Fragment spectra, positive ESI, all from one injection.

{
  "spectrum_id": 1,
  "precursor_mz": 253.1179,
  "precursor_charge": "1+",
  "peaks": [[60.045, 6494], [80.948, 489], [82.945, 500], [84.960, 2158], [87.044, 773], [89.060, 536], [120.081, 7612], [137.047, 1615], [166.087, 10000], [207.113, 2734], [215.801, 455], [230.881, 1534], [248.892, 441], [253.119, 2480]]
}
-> Tentative: Ser-phe (C12H16N2O4, [M+H]+), c1ccccc1CC(NC(=O)C(N)CO)C(=O)O, or a close isomer. RT 0.9 min.
Fragment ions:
- 60.045 C2H6NO+
- 120.081 C8H10N+
- 137.047 C7H7NO2+•
- 166.087 C9H12NO2+ (loss of C3H5NO2)
- 207.113 C11H15N2O2+ (loss of CH2O2)
- 253.119 precursor

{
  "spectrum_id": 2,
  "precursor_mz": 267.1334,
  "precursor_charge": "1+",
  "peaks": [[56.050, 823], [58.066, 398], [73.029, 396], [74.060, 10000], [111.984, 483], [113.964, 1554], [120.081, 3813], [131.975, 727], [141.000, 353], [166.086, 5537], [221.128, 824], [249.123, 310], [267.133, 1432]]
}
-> [M+H]+, C13H18N2O4, c1ccc(CC(NC(=O)C(N)C(C)O)C(=O)O)cc1, H-Thr-Phe-OH [level 2]. RT 1.0 min.
Fragment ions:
- 56.050 C3H6N+
- 58.066 C3H8N+
- 73.029 C3H5O2+
- 74.060 C3H8NO+
- 120.081 C8H10N+ phenylalanine immonium
- 166.086 C9H12NO2+ (*NC(Cc1ccccc1)C(=O)O)
- 221.128 C12H17N2O2+ (loss of CH2O2)
- 249.123 C13H17N2O3+ (loss of H2O)
- 267.133 precursor

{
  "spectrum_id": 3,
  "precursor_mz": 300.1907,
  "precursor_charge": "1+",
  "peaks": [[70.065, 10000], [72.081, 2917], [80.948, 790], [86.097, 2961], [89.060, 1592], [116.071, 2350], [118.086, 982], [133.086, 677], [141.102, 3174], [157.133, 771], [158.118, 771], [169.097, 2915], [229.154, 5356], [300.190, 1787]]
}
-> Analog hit: diprotin A | CCC(C)C(N)C(=O)N1CCCC1C(=O)NC(C(=O)O)C(C)CC | [M+H]+ | delta -42.0470 | -C3H6. That gives C14H25N3O4 ([M+H]+). The scaffold is a hypothesis. RT 1.1 min.
Fragment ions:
- 70.065 C4H8N+
- 72.081 C4H10N+
- 86.097 C5H12N+
- 116.071 C5H10NO2+
- 118.086 C5H12NO2+
- 141.102 C7H13N2O+
- 169.097 C8H13N2O2+
- 229.154 C11H21N2O3+ (loss of C3H5NO)
- 300.190 precursor

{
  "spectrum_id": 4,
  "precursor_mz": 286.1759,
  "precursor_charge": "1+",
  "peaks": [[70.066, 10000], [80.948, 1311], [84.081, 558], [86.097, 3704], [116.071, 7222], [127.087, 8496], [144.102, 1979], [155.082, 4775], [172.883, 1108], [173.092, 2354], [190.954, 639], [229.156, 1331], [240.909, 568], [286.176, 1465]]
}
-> Likely formula C13H23N3O4 ([M+H]+, ion C13H24N3O4+). Estimated probability 0.96. RT 1.2 min.
Fragment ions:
- 70.066 C4H8N+
- 84.081 C5H10N+
- 86.097 C5H12N+
- 116.071 C5H10NO2+
- 127.087 C6H11N2O+
- 144.102 C7H14NO2+
- 155.082 C7H11N2O2+
- 173.092 C7H13N2O3+
- 229.156 C11H21N2O3+ (loss of C2H3NO)
- 286.176 precursor
Chance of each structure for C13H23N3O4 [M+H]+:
- 15% Gly-Pro-Ile, CCC(C)C(NC(=O)C1CCCN1C(=O)CN)C(=O)O
- 10% Gly-Pro-Leu, CC(C)CC(NC(=O)C1CCCN1C(=O)CN)C(=O)O
- 75% none of these

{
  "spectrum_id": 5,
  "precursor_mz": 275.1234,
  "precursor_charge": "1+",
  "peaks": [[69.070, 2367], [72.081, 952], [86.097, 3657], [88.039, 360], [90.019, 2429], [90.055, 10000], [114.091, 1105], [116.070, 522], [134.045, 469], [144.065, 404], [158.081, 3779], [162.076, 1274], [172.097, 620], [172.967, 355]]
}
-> Likely formula C11H18N2O6 ([M+H]+, ion C11H19N2O6+). Estimated probability 0.96. RT 1.2 min.
Fragment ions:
- 69.070 C5H9+
- 72.081 C4H10N+
- 86.097 C5H12N+
- 90.019 C2H4NO3+
- 90.055 C3H8NO2+
- 114.091 C6H12NO+
- 116.070 C5H10NO2+
- 134.045 C4H8NO4+
- 144.065 C6H10NO3+
- 158.081 C7H12NO3+
- 162.076 C6H12NO4+
- 172.097 C8H14NO3+

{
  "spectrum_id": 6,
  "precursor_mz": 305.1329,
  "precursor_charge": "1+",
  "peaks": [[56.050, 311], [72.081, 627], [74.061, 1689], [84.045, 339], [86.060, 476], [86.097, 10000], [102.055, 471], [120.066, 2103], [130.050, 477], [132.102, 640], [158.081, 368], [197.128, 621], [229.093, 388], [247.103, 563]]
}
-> Likely formula C12H20N2O7 ([M+H]+, ion C12H21N2O7+). Estimated probability 0.94. RT 1.3 min.
Fragment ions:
- 72.081 C4H10N+
- 74.061 C3H8NO+
- 86.060 C4H8NO+
- 86.097 C5H12N+
- 102.055 C4H8NO2+
- 120.066 C4H10NO3+
- 130.050 C5H8NO3+
- 132.102 C6H14NO2+
- 197.128 C10H17N2O2+

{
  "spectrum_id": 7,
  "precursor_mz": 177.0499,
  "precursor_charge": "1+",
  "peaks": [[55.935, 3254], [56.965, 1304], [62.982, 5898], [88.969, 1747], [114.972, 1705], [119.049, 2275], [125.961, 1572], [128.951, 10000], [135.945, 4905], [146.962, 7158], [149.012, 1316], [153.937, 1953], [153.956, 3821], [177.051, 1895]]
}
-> Unassigned. RT 1.3 min.

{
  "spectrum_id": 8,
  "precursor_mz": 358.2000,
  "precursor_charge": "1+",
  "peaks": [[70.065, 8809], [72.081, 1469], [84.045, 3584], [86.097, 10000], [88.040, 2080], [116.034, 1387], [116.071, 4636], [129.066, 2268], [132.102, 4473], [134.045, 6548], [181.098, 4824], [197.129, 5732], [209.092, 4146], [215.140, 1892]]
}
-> Likely formula C16H27N3O6 ([M+H]+, ion C16H28N3O6+). Estimated probability 0.95. RT 1.4 min.
Fragment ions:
- 70.065 C4H8N+
- 72.081 C4H10N+
- 84.045 C4H6NO+
- 86.097 C5H12N+
- 88.040 C3H6NO2+
- 116.034 C4H6NO3+
- 116.071 C5H10NO2+
- 129.066 C5H9N2O2+
- 132.102 C6H14NO2+
- 134.045 C4H8NO4+
- 181.098 C9H13N2O2+
- 197.129 C10H17N2O2+
- 209.092 C10H13N2O3+
- 215.140 C10H19N2O3+
Chance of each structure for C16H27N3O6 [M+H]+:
- 6% Glu-Leu-Pro, CC(C)CC(NC(=O)C(N)CCC(=O)O)C(=O)N1CCCC1C(=O)O
- 4% Glu-Ile-Pro, CCC(C)C(NC(=O)C(N)CCC(=O)O)C(=O)N1CCCC1C(=O)O
- 90% none of these

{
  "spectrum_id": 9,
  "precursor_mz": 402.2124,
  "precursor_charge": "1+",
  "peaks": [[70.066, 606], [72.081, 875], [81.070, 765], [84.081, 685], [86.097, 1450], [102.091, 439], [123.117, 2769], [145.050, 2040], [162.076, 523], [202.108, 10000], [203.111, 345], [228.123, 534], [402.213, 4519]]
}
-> Likely formula C19H31NO8 ([M+H]+, ion C19H32NO8+). Class: Carboxylic acids and derivatives. Estimated probability 0.97. RT 1.4 min.
Fragment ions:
- 70.066 C4H8N+
- 72.081 C4H10N+
- 81.070 C6H9+
- 84.081 C5H10N+
- 86.097 C5H12N+
- 102.091 C5H12NO+
- 123.117 C9H15+
- 145.050 C6H9O4+
- 162.076 C6H12NO4+
- 202.108 C9H16NO4+
- 228.123 C11H18NO4+
- 402.213 precursor
Chance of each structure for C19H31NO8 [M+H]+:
- 22% CC1(C)CC(OC(=O)CCC(=O)O)CC(C)(C)N1CCOC(=O)CCC(=O)O (in silico)
- 78% none of these

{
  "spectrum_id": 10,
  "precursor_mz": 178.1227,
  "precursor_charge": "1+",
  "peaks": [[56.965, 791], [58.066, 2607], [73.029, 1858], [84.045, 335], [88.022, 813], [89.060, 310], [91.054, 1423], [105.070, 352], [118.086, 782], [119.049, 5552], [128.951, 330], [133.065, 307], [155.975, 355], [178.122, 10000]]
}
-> Ion formula C11H16NO+; adduct and structure open. Estimated probability 1.00. RT 1.5 min.
Fragment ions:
- 58.066 C3H8N+
- 84.045 C4H6NO+ (loss of C7H10)
- 91.054 C7H7+ (loss of C4H9NO)
- 105.070 C8H9+ (loss of C3H7NO)
- 119.049 C8H7O+ (loss of C3H9N)
- 133.065 C9H9O+ (loss of C2H7N)
- 178.122 precursor
Chance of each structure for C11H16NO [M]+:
- 40% trimethyl(phenacyl)azanium, C[N+](C)(C)CC(=O)c1ccccc1
- 14% (2-formylphenyl)methyl-trimethylazanium, C[N+](C)(C)Cc1ccccc1C=O
- 10% (3-formylphenyl)methyl-trimethylazanium, C[N+](C)(C)Cc1cccc(C=O)c1
- 3% (4-formylphenyl)methyl-trimethylazanium, C[N+](C)(C)Cc1ccc(C=O)cc1
- 33% none of these

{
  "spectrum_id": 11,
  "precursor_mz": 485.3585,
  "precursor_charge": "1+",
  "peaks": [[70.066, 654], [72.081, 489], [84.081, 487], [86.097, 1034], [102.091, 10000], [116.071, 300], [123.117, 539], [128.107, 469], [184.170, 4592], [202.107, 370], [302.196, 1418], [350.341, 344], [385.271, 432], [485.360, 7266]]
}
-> Likely formula C26H48N2O6 ([M+H]+, ion C26H49N2O6+). Estimated probability 0.96. RT 1.5 min.
Fragment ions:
- 70.066 C4H8N+
- 72.081 C4H10N+
- 84.081 C5H10N+
- 86.097 C5H12N+
- 102.091 C5H12NO+
- 123.117 C9H15+
- 128.107 C7H14NO+
- 184.170 C11H22NO+
- 302.196 C15H28NO5+
- 385.271 C20H37N2O5+
- 485.360 precursor
Chance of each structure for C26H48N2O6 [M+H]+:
- 49% CC1(C)CC(OC(=O)CCC(=O)OC2CC(C)(C)N(CCO)C(C)(C)C2)CC(C)(C)N1CCO
- 5% CCON1C(C)(C)CC(OC(=O)CCC(=O)OC2CC(C)(C)N(OCC)C(C)(C)C2)CC1(C)C
- 46% none of these

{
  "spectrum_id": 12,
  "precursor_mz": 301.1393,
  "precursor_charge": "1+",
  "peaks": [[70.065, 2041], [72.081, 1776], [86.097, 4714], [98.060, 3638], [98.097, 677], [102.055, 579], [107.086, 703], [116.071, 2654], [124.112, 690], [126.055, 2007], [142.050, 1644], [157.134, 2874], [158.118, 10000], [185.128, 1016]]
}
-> Likely formula C13H20N2O6 ([M+H]+, ion C13H21N2O6+). Estimated probability 0.79. RT 1.6 min.
Fragment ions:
- 70.065 C4H8N+
- 72.081 C4H10N+
- 86.097 C5H12N+
- 98.060 C5H8NO+
- 98.097 C6H12N+
- 102.055 C4H8NO2+
- 107.086 C8H11+
- 116.071 C5H10NO2+
- 124.112 C8H14N+
- 126.055 C6H8NO2+
- 142.050 C6H8NO3+
- 157.134 C8H17N2O+
- 158.118 C8H16NO2+
- 185.128 C9H17N2O2+

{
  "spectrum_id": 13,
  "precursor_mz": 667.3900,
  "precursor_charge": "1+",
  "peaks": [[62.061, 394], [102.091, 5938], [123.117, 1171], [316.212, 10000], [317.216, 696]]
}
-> Unknown. RT 1.7 min.

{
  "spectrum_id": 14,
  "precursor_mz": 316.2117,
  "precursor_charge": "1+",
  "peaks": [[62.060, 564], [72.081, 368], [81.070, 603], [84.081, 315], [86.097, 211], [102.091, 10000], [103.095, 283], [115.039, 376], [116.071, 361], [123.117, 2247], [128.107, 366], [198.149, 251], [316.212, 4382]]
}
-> Likely formula C16H29NO5 ([M+H]+, ion C16H30NO5+). Estimated probability 0.90. RT 1.7 min.
Fragment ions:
- 62.060 C2H8NO+
- 81.070 C6H9+
- 102.091 C5H12NO+
- 123.117 C9H15+
- 316.212 precursor
Chance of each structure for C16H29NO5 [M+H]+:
- 11% COC(=O)CCC(=O)OCCN1C(C)(C)CC(O)CC1(C)C
- 3% CC1(C)CC(OC(=O)CCCC(=O)O)CC(C)(C)N1CCO (in silico)
- 3% COC(=O)CCC(=O)OC1CC(C)(C)N(CCO)C(C)(C)C1 (in silico)
- 83% none of these

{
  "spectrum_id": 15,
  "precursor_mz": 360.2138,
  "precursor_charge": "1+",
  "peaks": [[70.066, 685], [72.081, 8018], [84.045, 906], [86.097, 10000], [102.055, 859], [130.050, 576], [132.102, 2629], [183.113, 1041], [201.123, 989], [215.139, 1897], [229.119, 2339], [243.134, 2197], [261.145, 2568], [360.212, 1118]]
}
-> Likely formula C16H29N3O6 ([M+H]+, ion C16H30N3O6+). Estimated probability 0.96. RT 1.7 min.
Fragment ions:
- 70.066 C4H8N+
- 72.081 C4H10N+
- 84.045 C4H6NO+
- 86.097 C5H12N+
- 102.055 C4H8NO2+
- 130.050 C5H8NO3+
- 132.102 C6H14NO2+
- 183.113 C9H15N2O2+
- 201.123 C9H17N2O3+
- 215.139 C10H19N2O3+
- 229.119 C10H17N2O4+
- 243.134 C11H19N2O4+
- 261.145 C11H21N2O5+ (loss of C5H9NO)
- 360.212 precursor

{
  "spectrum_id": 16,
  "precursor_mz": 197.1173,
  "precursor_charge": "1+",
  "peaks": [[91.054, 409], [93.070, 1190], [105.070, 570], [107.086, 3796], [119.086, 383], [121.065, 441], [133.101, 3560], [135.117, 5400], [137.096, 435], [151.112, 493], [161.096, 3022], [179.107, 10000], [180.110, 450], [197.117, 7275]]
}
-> Putatively Loliolide (C11H16O3, [M+H]+): CC1(C)CC(O)CC2(C)OC(=O)C=C12. RT 2.0 min.
Fragment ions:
- 91.054 C7H7+
- 93.070 C7H9+
- 105.070 C8H9+ (loss of C3H8O3)
- 107.086 C8H11+ (loss of C3H6O3)
- 119.086 C9H11+ (loss of C2H6O3)
- 121.065 C8H9O+ (loss of C3H8O2)
- 133.101 C10H13+ (loss of CH2O2 + H2O)
- 135.117 C10H15+ (loss of CH2O3)
- 137.096 C9H13O+ (loss of C2H4O2)
- 151.112 C10H15O+ (loss of CH2O2)
- 161.096 C11H13O+ (loss of 2 H2O)
- 179.107 C11H15O2+ (loss of H2O)
- 197.117 precursor

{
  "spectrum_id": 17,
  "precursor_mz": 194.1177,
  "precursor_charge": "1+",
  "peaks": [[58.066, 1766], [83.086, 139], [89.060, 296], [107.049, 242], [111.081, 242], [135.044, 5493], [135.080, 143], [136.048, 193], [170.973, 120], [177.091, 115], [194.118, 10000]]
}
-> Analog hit: Dimoxamine | CCC(N)Cc1cc(OC)c(C)cc1OC | [M+H]+ | delta -30.0470 | -C2H6. Likely C11H15NO2, observed as [M+H]+. The formula is firmer than the structure. RT 2.3 min.
Fragment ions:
- 107.049 C7H7O+ (loss of C4H9NO)
- 135.044 C8H7O2+ (loss of C3H9N)
- 135.080 C9H11O+ (loss of C2H5NO)
- 177.091 C11H13O2+ (loss of NH3)
- 194.118 precursor

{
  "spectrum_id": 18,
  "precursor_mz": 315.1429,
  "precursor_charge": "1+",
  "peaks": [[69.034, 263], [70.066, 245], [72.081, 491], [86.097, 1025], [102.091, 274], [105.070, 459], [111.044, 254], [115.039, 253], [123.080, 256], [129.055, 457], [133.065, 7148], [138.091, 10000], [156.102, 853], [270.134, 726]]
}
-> Not annotated. RT 2.4 min.

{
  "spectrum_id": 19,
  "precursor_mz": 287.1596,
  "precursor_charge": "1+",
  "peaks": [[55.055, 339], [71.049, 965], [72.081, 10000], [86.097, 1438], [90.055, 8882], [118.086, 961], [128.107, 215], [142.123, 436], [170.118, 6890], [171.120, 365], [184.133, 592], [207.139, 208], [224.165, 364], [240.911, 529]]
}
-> Likely formula C13H22N2O5 ([M+H]+, ion C13H23N2O5+). Estimated probability 0.96. RT 2.5 min.
Fragment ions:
- 71.049 C4H7O+
- 72.081 C4H10N+
- 86.097 C5H12N+
- 90.055 C3H8NO2+
- 118.086 C5H12NO2+
- 142.123 C8H16NO+
- 170.118 C9H16NO2+
- 184.133 C10H18NO2+

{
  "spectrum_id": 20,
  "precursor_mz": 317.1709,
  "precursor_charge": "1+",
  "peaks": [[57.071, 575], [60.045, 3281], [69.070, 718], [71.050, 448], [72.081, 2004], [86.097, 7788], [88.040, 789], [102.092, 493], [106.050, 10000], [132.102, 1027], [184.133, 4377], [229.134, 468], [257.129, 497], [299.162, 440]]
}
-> Likely formula C14H24N2O6 ([M+H]+, ion C14H25N2O6+). Estimated probability 0.87. RT 2.5 min.
Fragment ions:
- 57.071 C4H9+
- 60.045 C2H6NO+
- 69.070 C5H9+
- 71.050 C4H7O+
- 72.081 C4H10N+
- 86.097 C5H12N+
- 88.040 C3H6NO2+
- 102.092 C5H12NO+
- 106.050 C3H8NO3+
- 132.102 C6H14NO2+
- 184.133 C10H18NO2+
- 299.162 C14H23N2O5+ (loss of H2O)

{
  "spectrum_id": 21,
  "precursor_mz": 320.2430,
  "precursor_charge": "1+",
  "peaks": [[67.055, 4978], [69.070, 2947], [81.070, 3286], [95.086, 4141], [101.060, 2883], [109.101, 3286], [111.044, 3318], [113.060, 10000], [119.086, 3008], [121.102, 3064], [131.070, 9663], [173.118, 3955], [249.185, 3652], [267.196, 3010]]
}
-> Ion formula C16H34NO5+; adduct and structure open. Estimated probability 1.00. RT 2.8 min.
Fragment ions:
- 67.055 C5H7+
- 69.070 C5H9+
- 81.070 C6H9+
- 95.086 C7H11+
- 101.060 C5H9O2+
- 109.101 C8H13+
- 111.044 C6H7O2+
- 113.060 C6H9O2+
- 119.086 C9H11+
- 121.102 C9H13+
- 131.070 C6H11O3+
- 173.118 C9H17O3+
- 249.185 C16H25O2+ (loss of H9NO3)
- 267.196 C16H27O3+ (loss of 2 H2O + NH3)

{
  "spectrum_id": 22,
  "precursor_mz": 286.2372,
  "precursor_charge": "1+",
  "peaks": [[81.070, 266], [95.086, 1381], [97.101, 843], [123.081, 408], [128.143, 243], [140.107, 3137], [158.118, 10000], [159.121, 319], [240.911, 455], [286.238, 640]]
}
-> Likely formula C16H31NO3 ([M+H]+, ion C16H32NO3+). Estimated probability 0.76. RT 2.8 min.
Fragment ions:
- 95.086 C7H11+
- 97.101 C7H13+
- 123.081 C8H11O+
- 140.107 C8H14NO+
- 158.118 C8H16NO2+
- 286.238 precursor

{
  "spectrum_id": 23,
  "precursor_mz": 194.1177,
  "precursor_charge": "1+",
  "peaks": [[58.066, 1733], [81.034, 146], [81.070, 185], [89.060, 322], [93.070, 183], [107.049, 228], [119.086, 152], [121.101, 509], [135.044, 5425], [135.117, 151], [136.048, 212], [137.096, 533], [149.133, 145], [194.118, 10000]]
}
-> Ion formula C11H16NO2+; adduct and structure open. Estimated probability 1.00. RT 2.8 min.
Fragment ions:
- 58.066 C3H8N+
- 107.049 C7H7O+ (loss of C4H9NO)
- 121.101 C9H13+ (loss of C2H3NO2)
- 135.044 C8H7O2+ (loss of C3H9N)
- 137.096 C9H13O+ (loss of C2H3NO)
- 194.118 precursor
Chance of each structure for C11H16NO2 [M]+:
- 30% (4-carboxyphenyl)methyl-trimethylazanium, C[N+](C)(C)Cc1ccc(C(=O)O)cc1
- 70% none of these

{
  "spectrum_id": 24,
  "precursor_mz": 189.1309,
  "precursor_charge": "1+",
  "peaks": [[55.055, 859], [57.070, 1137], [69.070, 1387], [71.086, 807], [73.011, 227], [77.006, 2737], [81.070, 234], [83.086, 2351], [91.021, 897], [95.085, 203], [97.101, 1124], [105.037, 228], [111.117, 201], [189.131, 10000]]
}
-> Ion formula C10H21OS+; adduct and structure open. Estimated probability 1.00. RT 2.9 min.
Fragment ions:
- 55.055 C4H7+
- 57.070 C4H9+
- 69.070 C5H9+
- 71.086 C5H11+
- 73.011 C3H5S+
- 77.006 C2H5OS+
- 81.070 C6H9+
- 83.086 C6H11+
- 91.021 C3H7OS+ (loss of C7H14)
- 95.085 C7H11+ (loss of C3H10OS)
- 97.101 C7H13+ (loss of C3H8OS)
- 105.037 C4H9OS+ (loss of C6H12)
- 111.117 C8H15+ (loss of C2H6OS)
- 189.131 precursor

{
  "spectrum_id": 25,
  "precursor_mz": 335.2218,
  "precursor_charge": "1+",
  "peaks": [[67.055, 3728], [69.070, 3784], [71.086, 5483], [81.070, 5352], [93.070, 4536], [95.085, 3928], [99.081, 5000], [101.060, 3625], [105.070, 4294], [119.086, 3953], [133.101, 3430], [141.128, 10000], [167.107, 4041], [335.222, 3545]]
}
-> Ion formula C20H31O4+; adduct and structure open. Estimated probability 1.00. RT 2.9 min.
Fragment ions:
- 67.055 C5H7+
- 69.070 C5H9+
- 71.086 C5H11+
- 81.070 C6H9+
- 93.070 C7H9+
- 95.085 C7H11+
- 99.081 C6H11O+
- 101.060 C5H9O2+
- 105.070 C8H9+
- 119.086 C9H11+
- 133.101 C10H13+
- 141.128 C9H17O+
- 167.107 C10H15O2+
- 335.222 precursor

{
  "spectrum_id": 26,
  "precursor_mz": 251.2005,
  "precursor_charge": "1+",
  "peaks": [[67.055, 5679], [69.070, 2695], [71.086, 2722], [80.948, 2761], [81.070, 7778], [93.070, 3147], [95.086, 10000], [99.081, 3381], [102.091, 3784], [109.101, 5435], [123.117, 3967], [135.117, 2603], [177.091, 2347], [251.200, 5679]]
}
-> Ion formula C16H27O2+; adduct and structure open. Estimated probability 1.00. RT 3.0 min.
Fragment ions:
- 67.055 C5H7+
- 69.070 C5H9+
- 71.086 C5H11+
- 81.070 C6H9+
- 93.070 C7H9+
- 95.086 C7H11+
- 99.081 C6H11O+
- 109.101 C8H13+
- 123.117 C9H15+
- 135.117 C10H15+
- 251.200 precursor

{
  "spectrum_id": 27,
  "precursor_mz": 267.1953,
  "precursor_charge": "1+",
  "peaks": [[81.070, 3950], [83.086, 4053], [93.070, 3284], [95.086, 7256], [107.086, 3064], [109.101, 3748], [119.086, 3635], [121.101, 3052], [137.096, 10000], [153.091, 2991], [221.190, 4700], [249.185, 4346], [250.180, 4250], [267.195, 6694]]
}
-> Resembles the [M+H-2H2O]+ spectrum of FA 18:2;O3 (m/z 293.2111); the precursor differs by -C2H2. Ion formula C16H27O3+. The scaffold is a hypothesis. RT 3.1 min.
Fragment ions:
- 81.070 C6H9+
- 83.086 C6H11+
- 93.070 C7H9+
- 95.086 C7H11+
- 107.086 C8H11+
- 109.101 C8H13+
- 119.086 C9H11+
- 121.101 C9H13+
- 137.096 C9H13O+
- 221.190 C15H25O+ (loss of CH2O2)
- 249.185 C16H25O2+ (loss of H2O)
- 267.195 precursor

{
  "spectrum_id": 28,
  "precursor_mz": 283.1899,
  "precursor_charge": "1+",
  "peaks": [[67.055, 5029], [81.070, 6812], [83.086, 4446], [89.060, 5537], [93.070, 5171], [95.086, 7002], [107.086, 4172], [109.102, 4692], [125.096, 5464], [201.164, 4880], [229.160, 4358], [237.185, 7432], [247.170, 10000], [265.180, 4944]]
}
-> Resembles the [M+H-H2O]+ spectrum of FA 18:2;O3 (m/z 311.2217); the precursor differs by -C2H4. Ion formula C16H27O4+. Treat the relationship as a lead only. RT 3.1 min.
Fragment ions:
- 67.055 C5H7+
- 81.070 C6H9+
- 83.086 C6H11+
- 93.070 C7H9+
- 95.086 C7H11+
- 107.086 C8H11+
- 109.102 C8H13+
- 125.096 C8H13O+
- 201.164 C15H21+ (loss of CH6O4)
- 229.160 C16H21O+ (loss of 3 H2O)
- 247.170 C16H23O2+ (loss of 2 H2O)
- 265.180 C16H25O3+ (loss of H2O)

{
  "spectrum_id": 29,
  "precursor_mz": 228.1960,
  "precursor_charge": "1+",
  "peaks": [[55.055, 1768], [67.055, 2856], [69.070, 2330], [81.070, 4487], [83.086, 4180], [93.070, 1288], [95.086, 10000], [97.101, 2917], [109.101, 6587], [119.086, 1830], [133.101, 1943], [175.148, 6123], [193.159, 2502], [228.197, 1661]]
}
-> Ion formula C13H26NO2+; adduct and structure open. Estimated probability 1.00. RT 3.2 min.
Fragment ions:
- 55.055 C4H7+
- 67.055 C5H7+
- 69.070 C5H9+
- 81.070 C6H9+
- 83.086 C6H11+
- 93.070 C7H9+
- 95.086 C7H11+
- 97.101 C7H13+
- 109.101 C8H13+
- 119.086 C9H11+
- 133.101 C10H13+ (loss of C3H13NO2)
- 175.148 C13H19+ (loss of 2 H2O + NH3)
- 193.159 C13H21O+ (loss of H2O + NH3)
- 228.197 precursor

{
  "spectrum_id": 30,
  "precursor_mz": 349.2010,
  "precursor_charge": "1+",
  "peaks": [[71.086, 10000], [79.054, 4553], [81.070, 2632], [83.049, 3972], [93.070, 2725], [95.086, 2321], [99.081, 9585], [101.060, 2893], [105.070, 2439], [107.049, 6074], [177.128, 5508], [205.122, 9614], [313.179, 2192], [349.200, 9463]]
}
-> Level 4: C20H29O5+. RT 3.2 min.
Fragment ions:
- 71.086 C5H11+
- 79.054 C6H7+
- 81.070 C6H9+
- 83.049 C5H7O+
- 93.070 C7H9+
- 95.086 C7H11+
- 99.081 C6H11O+
- 101.060 C5H9O2+
- 105.070 C8H9+
- 107.049 C7H7O+
- 177.128 C12H17O+
- 205.122 C13H17O2+
- 313.179 C20H25O3+ (loss of 2 H2O)
- 349.200 precursor

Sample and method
Source given for the study: environmental samples
Instrument: Q Exactive
Preparation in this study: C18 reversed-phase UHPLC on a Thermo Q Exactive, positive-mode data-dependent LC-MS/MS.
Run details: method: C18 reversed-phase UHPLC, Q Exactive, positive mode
Title: EMP 500 Metabolomics
Keywords: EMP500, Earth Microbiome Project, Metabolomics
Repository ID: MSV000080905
